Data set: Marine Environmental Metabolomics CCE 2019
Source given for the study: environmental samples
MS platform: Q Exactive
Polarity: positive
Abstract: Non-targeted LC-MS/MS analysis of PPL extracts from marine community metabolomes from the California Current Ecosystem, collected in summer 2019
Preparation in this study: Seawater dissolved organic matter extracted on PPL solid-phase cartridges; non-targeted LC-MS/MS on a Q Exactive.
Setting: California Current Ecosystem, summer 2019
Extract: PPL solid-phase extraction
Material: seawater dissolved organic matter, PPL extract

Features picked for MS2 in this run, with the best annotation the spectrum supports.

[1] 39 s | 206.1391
84.0450;12 = C4H6NO+ loss of C5H14O3,85.0654;20 = C5H9O+ loss of C4H11NO3,
86.0607;12 = C4H8NO+ loss of C5H12O3,88.0763;42 = C4H10NO+ loss of C5H10O3,
98.0606;41 = C5H8NO+ loss of C4H12O3,99.0445;14 = C5H7O2+ loss of C4H13NO2,
100.0762;14 = C5H10NO+ loss of C4H10O3,112.0761;35 = C6H10NO+ loss of C3H10O3,
113.0601;61 = C6H9O2+ loss of C3H11NO2,114.0554;20,
116.0709;15 = C5H10NO2+ loss of C4H10O2,118.0866;29 = C5H12NO2+ loss of C4H8O2,
126.0552;11 = C6H8NO2+ loss of C3H12O2,128.0708;14 = C6H10NO2+ loss of C3H10O2,
132.1021;24 = C6H14NO2+ loss of C3H6O2,142.0863;18 = C7H12NO2+ loss of C2H8O2,
156.0656;21,156.1019;17 = C8H14NO2+ loss of CH6O2,
174.1127;85 = C8H16NO3+ loss of CH4O,188.1069;28,
188.1434;11,206.1376;100 = C9H20NO4+ (precursor)
Interpretation: The ion is C9H20NO4+.

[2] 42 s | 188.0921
82.0658;12 = C5H8N+ loss of C3H6O4,83.0498;30 = C5H7O+ loss of C3H7NO3,
84.0450;39 = C4H6NO+ loss of C4H8O3,84.0815;1,
85.0291;7 = C4H5O2+ loss of C4H9NO2,86.0607;11 = C4H8NO+ loss of C4H6O3,
96.0448;3,98.0605;8 = C5H8NO+ loss of C3H6O3,
100.0761;4 = C5H10NO+ loss of C3H4O3,110.0605;17 = C6H8NO+ loss of C2H6O3,
111.0445;57 = C6H7O2+ loss of C2H7NO2,112.0758;1,
114.0553;10 = C5H8NO2+ loss of C3H6O2,124.0760;3,
126.0553;32 = C6H8NO2+ loss of C2H6O2,128.0708;100 = C6H10NO2+ loss of C2H4O2,
129.0551;4,146.0813;14 = C6H12NO3+ loss of C2H2O,
152.0707;8 = C8H10NO2+ loss of 2 H2O,156.0657;7 = C7H10NO3+ loss of CH4O,
170.0813;33 = C8H12NO3+ loss of H2O,188.0916;7 = C8H14NO4+ (precursor)
Interpretation: The ion is C8H14NO4+.

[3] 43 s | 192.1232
83.0498;9 = C5H7O+ loss of C3H11NO3,84.0451;21 = C4H6NO+ loss of C4H12O3,
86.0607;18 = C4H8NO+ loss of C4H10O3,87.0447;7 = C4H7O2+ loss of C4H11NO2,
88.0763;10 = C4H10NO+ loss of C4H8O3,98.0606;42 = C5H8NO+ loss of C3H10O3,
99.0446;8 = C5H7O2+ loss of C3H11NO2,100.0762;12 = C5H10NO+ loss of C3H8O3,
102.0555;20 = C4H8NO2+ loss of C4H10O2,110.0605;6 = C6H8NO+ loss of C2H10O3,
112.0762;12 = C6H10NO+ loss of C2H8O3,114.0555;11 = C5H8NO2+ loss of C3H10O2,
114.0918;8 = C6H12NO+ loss of C2H6O3,116.0710;6 = C5H10NO2+ loss of C3H8O2,
118.0866;48 = C5H12NO2+ loss of C3H6O2,126.0552;6 = C6H8NO2+ loss of C2H10O2,
128.0709;6 = C6H10NO2+ loss of C2H8O2,142.0865;20 = C7H12NO2+ loss of CH6O2,
156.0656;8,160.0970;100 = C7H14NO3+ loss of CH4O,
174.1128;11 = C8H16NO3+ loss of H2O,192.1231;52 = C8H18NO4+ (precursor)
Interpretation: The ion is C8H18NO4+.

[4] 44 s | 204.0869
80.0502;2,81.0342;3,
82.0657;2,83.0498;3,
84.0451;29 = C4H6NO+ loss of C4H8O4,85.0291;2,
96.0450;16 = C5H6NO+ loss of C3H8O4,97.0289;12 = C5H5O2+ loss of C3H9NO3,
98.0606;19 = C5H8NO+ loss of C3H6O4,99.0445;4 = C5H7O2+ loss of C3H7NO3,
108.0449;4,109.0288;5 = C6H5O2+ loss of C2H9NO3,
111.0444;2,114.0552;4,
126.0553;57 = C6H8NO2+ loss of C2H6O3,127.0393;6 = C6H7O3+ loss of C2H7NO2,
138.0552;100 = C7H8NO2+ loss of CH6O3,144.0657;48 = C6H10NO3+ loss of C2H4O2,
162.0769;5 = C6H12NO4+ loss of C2H2O,168.0657;13 = C8H10NO3+ loss of 2 H2O,
186.0764;11 = C8H12NO4+ loss of H2O,204.0863;7 = C8H14NO5+ (precursor)
Interpretation: The ion is C8H14NO5+. May be an in-source fragment.

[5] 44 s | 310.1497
85.0291;13 = C4H5O2+,87.0448;23 = C4H7O2+,
95.0498;18 = C6H7O+,97.0290;19 = C5H5O2+,
98.0604;13 = C5H8NO+,111.0445;16 = C6H7O2+ loss of C6H17NO6,
115.0394;13 = C5H7O3+ loss of C7H17NO5,116.0713;30 = C5H10NO2+ loss of C7H14O6,
127.0395;22 = C6H7O3+ loss of C6H17NO5,130.0867;46 = C6H12NO2+ loss of C6H12O6,
146.0811;17 = C6H12NO3+ loss of C6H12O5,165.0546;26 = C9H9O3+ loss of C3H15NO5,
260.1127;32,264.0876;13,
265.1189;15,274.1285;16 = C12H20NO6+ loss of 2 H2O,
275.1280;19,278.1240;100 = C11H20NO7+ loss of CH4O,
292.1382;26,292.1916;13,
293.1123;31,293.1434;17
Interpretation: C12H24NO8+; most likely C12H23NO8 as [M+H]+. No structure assigned.

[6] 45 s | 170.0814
82.0658;21 = C5H8N+ loss of C3H4O3,83.0498;53 = C5H7O+ loss of C3H5NO2,
84.0451;32 = C4H6NO+ loss of C4H6O2,84.0812;2,
86.0606;13 = C4H8NO+ loss of C4H4O2,96.0451;2,
98.0606;11 = C5H8NO+ loss of C3H4O2,100.0763;5 = C5H10NO+ loss of C3H2O2,
107.9605;1,110.0605;31 = C6H8NO+ loss of C2H4O2,
111.0445;74 = C6H7O2+ loss of C2H5NO,114.0554;2,
124.0762;8 = C7H10NO+ loss of CH2O2,125.0602;2,
125.1158;1,126.0553;9 = C6H8NO2+ loss of C2H4O,
128.0709;100 = C6H10NO2+ loss of C2H2O,138.0553;5 = C7H8NO2+ loss of CH4O,
146.9942;1,152.0707;17 = C8H10NO2+ loss of H2O,
152.1072;1,170.0816;15 = C8H12NO3+ (precursor)
Interpretation: The ion is C8H12NO3+.

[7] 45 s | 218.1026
81.0340;3,84.0450;21 = C4H6NO+ loss of C5H10O4,
96.0449;16 = C5H6NO+ loss of C4H10O4,97.0290;6 = C5H5O2+ loss of C4H11NO3,
98.0606;18 = C5H8NO+ loss of C4H8O4,108.0448;5 = C6H6NO+ loss of C3H10O4,
109.0287;7 = C6H5O2+ loss of C3H11NO3,111.0445;8 = C6H7O2+ loss of C3H9NO3,
112.0759;4,114.0553;4,
126.0553;50 = C6H8NO2+ loss of C3H8O3,128.0709;4,
138.0551;100 = C7H8NO2+ loss of C2H8O3,140.0708;19 = C7H10NO2+ loss of C2H6O3,
141.0546;8 = C7H9O3+ loss of C2H7NO2,144.0659;7 = C6H10NO3+ loss of C3H6O2,
158.0814;17 = C7H12NO3+ loss of C2H4O2,168.0657;16 = C8H10NO3+ loss of CH6O2,
182.0810;14 = C9H12NO3+ loss of 2 H2O,186.0758;4,
200.0915;8,218.1004;5
Interpretation: The ion is C9H16NO5+.

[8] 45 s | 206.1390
82.0658;14 = C5H8N+ loss of C4H12O4,83.0498;34 = C5H7O+ loss of C4H13NO3,
84.0451;45 = C4H6NO+ loss of C5H14O3,85.0290;17 = C4H5O2+ loss of C5H15NO2,
88.0763;30 = C4H10NO+ loss of C5H10O3,97.0290;52 = C5H5O2+ loss of C4H15NO2,
98.0605;39 = C5H8NO+ loss of C4H12O3,110.0604;20 = C6H8NO+ loss of C3H12O3,
111.0445;62 = C6H7O2+ loss of C3H13NO2,112.0761;23 = C6H10NO+ loss of C3H10O3,
114.0554;30,115.0394;17,
116.0709;16 = C5H10NO2+ loss of C4H10O2,126.0553;58 = C6H8NO2+ loss of C3H12O2,
128.0708;100 = C6H10NO2+ loss of C3H10O2,132.1021;18 = C6H14NO2+ loss of C3H6O2,
156.0656;26,170.0813;98,
174.0768;16,174.1126;75 = C8H16NO3+ loss of CH4O,
188.0922;25,206.1387;75 = C9H20NO4+ (precursor)
Interpretation: The ion is C9H20NO4+.

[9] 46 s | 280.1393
83.0498;35 = C5H7O+ loss of C6H15NO6,84.0453;28 = C4H6NO+ loss of C7H16O6,
96.0450;21 = C5H6NO+ loss of C6H16O6,97.0292;36 = C5H5O2+ loss of C6H17NO5,
111.0448;22 = C6H7O2+ loss of C5H15NO5,125.0603;21 = C7H9O2+ loss of C4H13NO5,
126.0553;43 = C6H8NO2+ loss of C5H14O5,134.0607;22 = C8H8NO+ loss of C3H14O6,
138.0553;26 = C7H8NO2+ loss of C4H14O5,139.0397;21 = C7H7O3+ loss of C4H15NO4,
142.0501;24 = C6H8NO3+ loss of C5H14O4,144.0655;32 = C6H10NO3+ loss of C5H12O4,
160.0968;21 = C7H14NO3+ loss of C4H8O4,166.0869;23 = C9H12NO2+ loss of C2H10O5,
168.0664;33 = C8H10NO3+ loss of C3H12O4,182.0805;21,
212.0924;22 = C10H14NO4+ loss of CH8O3,230.1033;43 = C10H16NO5+ loss of CH6O2,
244.1190;40 = C11H18NO5+ loss of 2 H2O,248.1132;100 = C10H18NO6+ loss of CH4O,
262.1303;60 = C11H20NO6+ loss of H2O,263.1305;24
Interpretation: C11H22NO7+; most likely C11H21NO7 as [M+H]+. No structure assigned.
Chance of each structure for C11H21NO7 [M+H]+: CC(C)C(NC(C=O)C(O)C(O)C(O)CO)C(=O)O: 7%; CCC(O)CC(=O)NC1C(O)OC(CO)C(O)C1O (in silico): 4%; none of these: 89%

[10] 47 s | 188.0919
82.0658;11 = C5H8N+ loss of C3H6O4,83.0498;34 = C5H7O+ loss of C3H7NO3,
84.0450;49 = C4H6NO+ loss of C4H8O3,85.0290;9 = C4H5O2+ loss of C4H9NO2,
86.0606;11 = C4H8NO+ loss of C4H6O3,96.0449;3,
97.0289;1,98.0606;8 = C5H8NO+ loss of C3H6O3,
100.0763;4 = C5H10NO+ loss of C3H4O3,110.0604;20 = C6H8NO+ loss of C2H6O3,
111.0444;62 = C6H7O2+ loss of C2H7NO2,112.0759;1,
114.0552;8 = C5H8NO2+ loss of C3H6O2,124.0758;3,
126.0552;40 = C6H8NO2+ loss of C2H6O2,128.0708;100 = C6H10NO2+ loss of C2H4O2,
129.0549;4 = C6H9O3+ loss of C2H5NO,146.0810;10 = C6H12NO3+ loss of C2H2O,
152.0706;11 = C8H10NO2+ loss of 2 H2O,156.0657;3,
170.0812;41 = C8H12NO3+ loss of H2O,188.0918;8 = C8H14NO4+ (precursor)
Interpretation: The ion is C8H14NO4+.

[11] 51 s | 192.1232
83.0497;8 = C5H7O+ loss of C3H11NO3,84.0450;21 = C4H6NO+ loss of C4H12O3,
84.0813;5 = C5H10N+ loss of C3H8O4,85.0290;5 = C4H5O2+ loss of C4H13NO2,
86.0606;15 = C4H8NO+ loss of C4H10O3,87.0446;6 = C4H7O2+ loss of C4H11NO2,
88.0762;6 = C4H10NO+ loss of C4H8O3,97.0653;4 = C6H9O+ loss of C2H9NO3,
98.0605;42 = C5H8NO+ loss of C3H10O3,100.0761;11 = C5H10NO+ loss of C3H8O3,
101.0839;5,102.0554;19 = C4H8NO2+ loss of C4H10O2,
110.0604;5 = C6H8NO+ loss of C2H10O3,112.0760;6 = C6H10NO+ loss of C2H8O3,
114.0916;9 = C6H12NO+ loss of C2H6O3,116.0709;5 = C5H10NO2+ loss of C3H8O2,
118.0865;41 = C5H12NO2+ loss of C3H6O2,128.0707;7 = C6H10NO2+ loss of C2H8O2,
142.0863;18 = C7H12NO2+ loss of CH6O2,160.0968;100 = C7H14NO3+ loss of CH4O,
174.1125;4 = C8H16NO3+ loss of H2O,192.1230;30 = C8H18NO4+ (precursor)
Interpretation: The ion is C8H18NO4+.

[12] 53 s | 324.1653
84.0451;7 = C4H6NO+,87.0448;18 = C4H7O2+,
95.0499;7 = C6H7O+,98.0606;15 = C5H8NO+,
99.0446;9 = C5H7O2+,111.0447;8 = C6H7O2+,
112.0765;8 = C6H10NO+,116.0709;20 = C5H10NO2+,
126.0555;8 = C6H8NO2+ loss of C7H18O6,127.0395;7 = C6H7O3+ loss of C7H19NO5,
130.0865;59 = C6H12NO2+ loss of C7H14O6,138.0555;8 = C7H8NO2+ loss of C6H18O6,
144.0663;7 = C6H10NO3+ loss of C7H16O5,144.1023;7 = C7H14NO2+ loss of C6H12O6,
146.0813;37 = C6H12NO3+ loss of C7H14O5,160.0968;16 = C7H14NO3+ loss of C6H12O5,
169.0499;7 = C8H9O4+ loss of C5H17NO4,172.0976;7 = C8H14NO3+ loss of C5H12O5,
242.1017;8,274.1290;27 = C12H20NO6+ loss of CH6O2,
292.1391;100 = C12H22NO7+ loss of CH4O,306.1571;11 = C13H24NO7+ loss of H2O
Interpretation: The ion is C13H26NO8+. Likely class: Organooxygen compounds.

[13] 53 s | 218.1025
84.0450;11 = C4H6NO+ loss of C5H10O4,85.0290;2,
96.0449;14 = C5H6NO+ loss of C4H10O4,97.0289;9 = C5H5O2+ loss of C4H11NO3,
98.0605;13 = C5H8NO+ loss of C4H8O4,99.0445;3,
110.0604;2,111.0444;5 = C6H7O2+ loss of C3H9NO3,
112.0761;2,114.0552;3,
126.0552;28 = C6H8NO2+ loss of C3H8O3,128.0708;2,
138.0551;100 = C7H8NO2+ loss of C2H8O3,140.0707;14 = C7H10NO2+ loss of C2H6O3,
141.0551;4,144.0656;4,
158.0814;10 = C7H12NO3+ loss of C2H4O2,168.0656;14 = C8H10NO3+ loss of CH6O2,
182.0812;3,186.0765;4,
200.0923;5 = C9H14NO4+ loss of H2O,218.1011;6 = C9H16NO5+ (precursor)
Interpretation: The ion is C9H16NO5+.

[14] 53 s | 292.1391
83.0498;16 = C5H7O+,84.0453;16 = C4H6NO+,
87.0447;47 = C4H7O2+,88.0763;22 = C4H10NO+,
98.0605;30 = C5H8NO+ loss of C7H14O6,99.0447;16 = C5H7O2+ loss of C7H15NO5,
111.0446;17 = C6H7O2+ loss of C6H15NO5,112.0760;16 = C6H10NO+ loss of C6H12O6,
116.0710;96 = C5H10NO2+ loss of C7H12O5,121.0288;18 = C7H5O2+ loss of C5H17NO5,
126.0553;32 = C6H8NO2+ loss of C6H14O5,127.0391;16 = C6H7O3+ loss of C6H15NO4,
130.0865;100 = C6H12NO2+ loss of C6H10O5,139.0394;23 = C7H7O3+ loss of C5H15NO4,
148.0968;30 = C6H14NO3+ loss of C6H8O4,156.0658;16 = C7H10NO3+ loss of C5H12O4,
164.0712;20 = C9H10NO2+ loss of C3H12O5,181.0502;23 = C9H9O4+ loss of C3H13NO3,
215.1042;19,256.1188;21 = C12H18NO5+ loss of 2 H2O,
260.1096;27,274.1282;80
Interpretation: The ion is C12H22NO7+.

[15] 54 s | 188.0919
82.0658;9 = C5H8N+ loss of C3H6O4,83.0498;49 = C5H7O+ loss of C3H7NO3,
84.0450;71 = C4H6NO+ loss of C4H8O3,85.0290;67 = C4H5O2+ loss of C4H9NO2,
86.0606;16 = C4H8NO+ loss of C4H6O3,87.0446;3,
96.0449;3,98.0606;7 = C5H8NO+ loss of C3H6O3,
100.0761;4 = C5H10NO+ loss of C3H4O3,110.0605;22 = C6H8NO+ loss of C2H6O3,
111.0444;88 = C6H7O2+ loss of C2H7NO2,112.0760;4,
114.0553;9 = C5H8NO2+ loss of C3H6O2,124.0760;3,
126.0552;35 = C6H8NO2+ loss of C2H6O2,128.0708;100 = C6H10NO2+ loss of C2H4O2,
129.0548;17 = C6H9O3+ loss of C2H5NO,146.0812;23 = C6H12NO3+ loss of C2H2O,
152.0707;8 = C8H10NO2+ loss of 2 H2O,156.0655;6 = C7H10NO3+ loss of CH4O,
170.0813;28 = C8H12NO3+ loss of H2O,188.0922;20 = C8H14NO4+ (precursor)
Interpretation: The ion is C8H14NO4+. Likely class: Organooxygen compounds.

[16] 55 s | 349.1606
110.0606;35 = C6H8NO+,111.0446;23 = C6H7O2+,
126.0551;18 = C6H8NO2+,128.0709;34 = C6H10NO2+,
134.0600;34 = C8H8NO+,135.0444;100 = C8H7O2+,
138.0550;20 = C7H8NO2+,152.0704;25 = C8H10NO2+ loss of C6H15NO6,
162.0553;16 = C9H8NO2+ loss of C5H17NO6,167.0700;16 = C9H11O3+ loss of C5H14N2O5,
176.0708;18 = C10H10NO2+ loss of C4H15NO6,193.0981;16,
194.0813;50,195.0639;77,
235.1080;42 = C12H15N2O3+ loss of C2H10O5,254.1016;36,
271.1292;18 = C12H19N2O5+ loss of C2H6O3,295.1291;33 = C14H19N2O5+ loss of 3 H2O,
299.1250;23 = C13H19N2O6+ loss of CH6O2,313.1404;39 = C14H21N2O6+ loss of 2 H2O,
317.1347;42 = C13H21N2O7+ loss of CH4O,331.1538;56
Interpretation: C14H25N2O8+; most likely C14H24N2O8 as [M+H]+. No structure assigned.

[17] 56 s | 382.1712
83.0499;11 = C5H7O+,84.0450;22 = C4H6NO+,
85.0292;8 = C4H5O2+,96.0447;13 = C5H6NO+,
97.0292;7 = C5H5O2+,98.0606;13 = C5H8NO+,
110.0601;9 = C6H8NO+,111.0444;15 = C6H7O2+,
126.0553;69 = C6H8NO2+,128.0707;14 = C6H10NO2+,
138.0551;100 = C7H8NO2+,144.0658;43 = C6H10NO3+,
146.0811;9 = C6H12NO3+,160.0974;11 = C7H14NO3+,
168.0656;29 = C8H10NO3+,170.0812;36 = C8H12NO3+,
186.0764;47 = C8H12NO4+ loss of C7H16O6,188.0918;10 = C8H14NO4+ loss of C7H14O6,
204.0867;54 = C8H14NO5+ loss of C7H14O5,364.1037;10,
365.0916;9,365.1349;7
Interpretation: C15H28NO10+; most likely C15H27NO10 as [M+H]+. No structure assigned.

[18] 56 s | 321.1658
84.0451;26 = C4H6NO+,98.0604;32 = C5H8NO+,
110.0606;44 = C6H8NO+,116.0709;30 = C5H10NO2+,
124.0763;31 = C7H10NO+ loss of C6H15NO6,128.0708;35 = C6H10NO2+ loss of C7H15NO5,
134.0603;59 = C8H8NO+ loss of C5H17NO6,138.0553;56 = C7H8NO2+ loss of C6H17NO5,
152.0708;43 = C8H10NO2+ loss of C5H15NO5,167.0706;49 = C9H11O3+ loss of C4H14N2O4,
168.0659;33 = C8H10NO3+ loss of C5H15NO4,193.0975;45 = C10H13N2O2+ loss of C3H12O5,
194.0811;72 = C10H12NO3+ loss of C3H13NO4,212.0914;32,
235.1080;49 = C12H15N2O3+ loss of CH10O4,253.1180;40,
262.1288;41 = C11H20NO6+ loss of C2H5NO,271.1304;44 = C12H19N2O5+ loss of CH6O2,
285.1439;35,289.1407;100 = C12H21N2O6+ loss of CH4O,
303.0997;33,303.1586;55
Interpretation: C13H25N2O7+; most likely C13H24N2O7 as [M+H]+. No structure assigned.

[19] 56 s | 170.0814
82.0658;18 = C5H8N+ loss of C3H4O3,83.0498;40 = C5H7O+ loss of C3H5NO2,
84.0450;24 = C4H6NO+ loss of C4H6O2,84.0813;3,
86.0607;13 = C4H8NO+ loss of C4H4O2,96.0447;2,
96.0812;2,97.0654;1,
98.0606;9 = C5H8NO+ loss of C3H4O2,100.0762;5 = C5H10NO+ loss of C3H2O2,
110.0605;30 = C6H8NO+ loss of C2H4O2,111.0445;65 = C6H7O2+ loss of C2H5NO,
124.0761;11 = C7H10NO+ loss of CH2O2,124.1122;1,
125.0602;3,126.0551;7 = C6H8NO2+ loss of C2H4O,
128.0708;100 = C6H10NO2+ loss of C2H2O,138.0550;2,
142.0865;1,152.0707;19 = C8H10NO2+ loss of H2O,
152.1071;2,170.0814;21 = C8H12NO3+ (precursor)
Interpretation: The ion is C8H12NO3+. May be an in-source fragment.

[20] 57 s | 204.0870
83.0498;41 = C5H7O+ loss of C3H7NO4,84.0450;59 = C4H6NO+ loss of C4H8O4,
85.0290;28 = C4H5O2+ loss of C4H9NO3,86.0607;21 = C4H8NO+ loss of C4H6O4,
87.0684;26,97.0288;18 = C5H5O2+ loss of C3H9NO3,
97.0653;23 = C6H9O+ loss of C2H5NO4,98.0605;29 = C5H8NO+ loss of C3H6O4,
110.0604;17 = C6H8NO+ loss of C2H6O4,111.0444;49 = C6H7O2+ loss of C2H7NO3,
126.0552;100 = C6H8NO2+ loss of C2H6O3,128.0708;32 = C6H10NO2+ loss of C2H4O3,
130.0502;20 = C5H8NO3+ loss of C3H6O2,138.0550;65 = C7H8NO2+ loss of CH6O3,
144.0656;46 = C6H10NO3+ loss of C2H4O2,154.0499;26 = C7H8NO3+ loss of CH6O2,
168.0655;26 = C8H10NO3+ loss of 2 H2O,168.1022;27,
172.0604;18 = C7H10NO4+ loss of CH4O,172.0968;22,
186.0767;24 = C8H12NO4+ loss of H2O,204.0863;29 = C8H14NO5+ (precursor)
Interpretation: The ion is C8H14NO5+.

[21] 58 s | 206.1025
84.0450;14 = C4H6NO+ loss of C4H10O4,84.0813;11 = C5H10N+ loss of C3H6O5,
86.0606;12 = C4H8NO+ loss of C4H8O4,88.0762;26 = C4H10NO+ loss of C4H6O4,
96.0449;8 = C5H6NO+ loss of C3H10O4,97.0289;23 = C5H5O2+ loss of C3H11NO3,
98.0605;61 = C5H8NO+ loss of C3H8O4,99.0445;8 = C5H7O2+ loss of C3H9NO3,
100.0761;8 = C5H10NO+ loss of C3H6O4,102.0554;8 = C4H8NO2+ loss of C4H8O3,
112.0760;48 = C6H10NO+ loss of C2H6O4,114.0552;79 = C5H8NO2+ loss of C3H8O3,
114.0916;13 = C6H12NO+ loss of C2H4O4,116.0709;12 = C5H10NO2+ loss of C3H6O3,
118.0865;21 = C5H12NO2+ loss of C3H4O3,126.0551;19 = C6H8NO2+ loss of C2H8O3,
132.1021;12 = C6H14NO2+ loss of C2H2O3,142.0863;25 = C7H12NO2+ loss of CH2O2 + H2O,
156.0655;100 = C7H10NO3+ loss of CH6O2,156.1011;7,
174.0764;16 = C7H12NO4+ loss of CH4O,174.1125;54
Interpretation: C8H16NO5+; most likely C8H15NO5 as [M+H]+. No structure assigned.

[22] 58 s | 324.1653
85.0290;8 = C4H5O2+,87.0448;19 = C4H7O2+,
88.0763;8 = C4H10NO+,94.0657;9 = C6H8N+,
95.0497;7 = C6H7O+,98.0606;18 = C5H8NO+,
101.0603;7 = C5H9O2+,111.0443;10 = C6H7O2+,
112.0761;9 = C6H10NO+,116.0711;21 = C5H10NO2+,
126.0551;8 = C6H8NO2+ loss of C7H18O6,127.0389;9 = C6H7O3+ loss of C7H19NO5,
128.0711;11 = C6H10NO2+ loss of C7H16O6,130.0864;100 = C6H12NO2+ loss of C7H14O6,
139.0388;9 = C7H7O3+ loss of C6H19NO5,146.0813;43 = C6H12NO3+ loss of C7H14O5,
169.0503;8 = C8H9O4+ loss of C5H17NO4,274.1282;28,
292.1392;99 = C12H22NO7+ loss of CH4O,306.1012;11,
306.1542;13,307.1274;10
Interpretation: C13H26NO8+; most likely C13H25NO8 as [M+H]+. No structure assigned.

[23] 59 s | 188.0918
82.0658;11 = C5H8N+ loss of C3H6O4,83.0498;42 = C5H7O+ loss of C3H7NO3,
84.0450;69 = C4H6NO+ loss of C4H8O3,85.0290;63 = C4H5O2+ loss of C4H9NO2,
86.0606;16 = C4H8NO+ loss of C4H6O3,87.0446;2,
96.0450;3,98.0605;7 = C5H8NO+ loss of C3H6O3,
99.0443;2,100.0761;5 = C5H10NO+ loss of C3H4O3,
110.0604;20 = C6H8NO+ loss of C2H6O3,111.0444;79 = C6H7O2+ loss of C2H7NO2,
114.0553;7 = C5H8NO2+ loss of C3H6O2,124.0759;2,
126.0552;35 = C6H8NO2+ loss of C2H6O2,128.0708;100 = C6H10NO2+ loss of C2H4O2,
129.0547;16 = C6H9O3+ loss of C2H5NO,146.0812;24 = C6H12NO3+ loss of C2H2O,
152.0706;8 = C8H10NO2+ loss of 2 H2O,156.0655;4 = C7H10NO3+ loss of CH4O,
170.0812;32 = C8H12NO3+ loss of H2O,188.0920;17 = C8H14NO4+ (precursor)
Interpretation: The ion is C8H14NO4+. May be an in-source fragment.

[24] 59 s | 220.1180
82.0657;9 = C5H8N+ loss of C4H10O5,83.0498;38 = C5H7O+ loss of C4H11NO4,
84.0450;24 = C4H6NO+ loss of C5H12O4,85.0290;74 = C4H5O2+ loss of C5H13NO3,
86.0606;13 = C4H8NO+ loss of C5H10O4,98.0605;6 = C5H8NO+ loss of C4H10O4,
99.0445;6 = C5H7O2+ loss of C4H11NO3,100.0760;5 = C5H10NO+ loss of C4H8O4,
110.0604;24 = C6H8NO+ loss of C3H10O4,111.0444;85 = C6H7O2+ loss of C3H11NO3,
112.0760;6 = C6H10NO+ loss of C3H8O4,113.0600;7 = C6H9O2+ loss of C3H9NO3,
114.0552;5 = C5H8NO2+ loss of C4H10O3,126.0551;27 = C6H8NO2+ loss of C3H10O3,
128.0707;100 = C6H10NO2+ loss of C3H8O3,129.0547;26 = C6H9O3+ loss of C3H9NO2,
142.0863;4,146.0812;25 = C6H12NO3+ loss of C3H6O2,
152.0706;12 = C8H10NO2+ loss of CH8O3,170.0812;82 = C8H12NO3+ loss of CH6O2,
188.0918;50 = C8H14NO4+ loss of CH4O,188.1277;9
Interpretation: C9H18NO5+; most likely C9H17NO5 as [M+H]+. No structure assigned.

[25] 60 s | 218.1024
83.0497;10 = C5H7O+ loss of C4H9NO4,84.0450;39 = C4H6NO+ loss of C5H10O4,
85.0290;10 = C4H5O2+ loss of C5H11NO3,96.0450;17 = C5H6NO+ loss of C4H10O4,
98.0605;39 = C5H8NO+ loss of C4H8O4,108.0449;7 = C6H6NO+ loss of C3H10O4,
109.0287;8 = C6H5O2+ loss of C3H11NO3,111.0445;18 = C6H7O2+ loss of C3H9NO3,
113.0600;8 = C6H9O2+ loss of C3H7NO3,126.0552;72 = C6H8NO2+ loss of C3H8O3,
128.0705;9 = C6H10NO2+ loss of C3H6O3,129.0547;8 = C6H9O3+ loss of C3H7NO2,
138.0551;100 = C7H8NO2+ loss of C2H8O3,140.0707;50 = C7H10NO2+ loss of C2H6O3,
141.0546;8 = C7H9O3+ loss of C2H7NO2,144.0657;18 = C6H10NO3+ loss of C3H6O2,
158.0812;19 = C7H12NO3+ loss of C2H4O2,168.0654;19 = C8H10NO3+ loss of CH6O2,
182.0813;14 = C9H12NO3+ loss of 2 H2O,186.0761;10 = C8H12NO4+ loss of CH4O,
200.0921;12 = C9H14NO4+ loss of H2O,218.0992;13
Interpretation: The ion is C9H16NO5+.
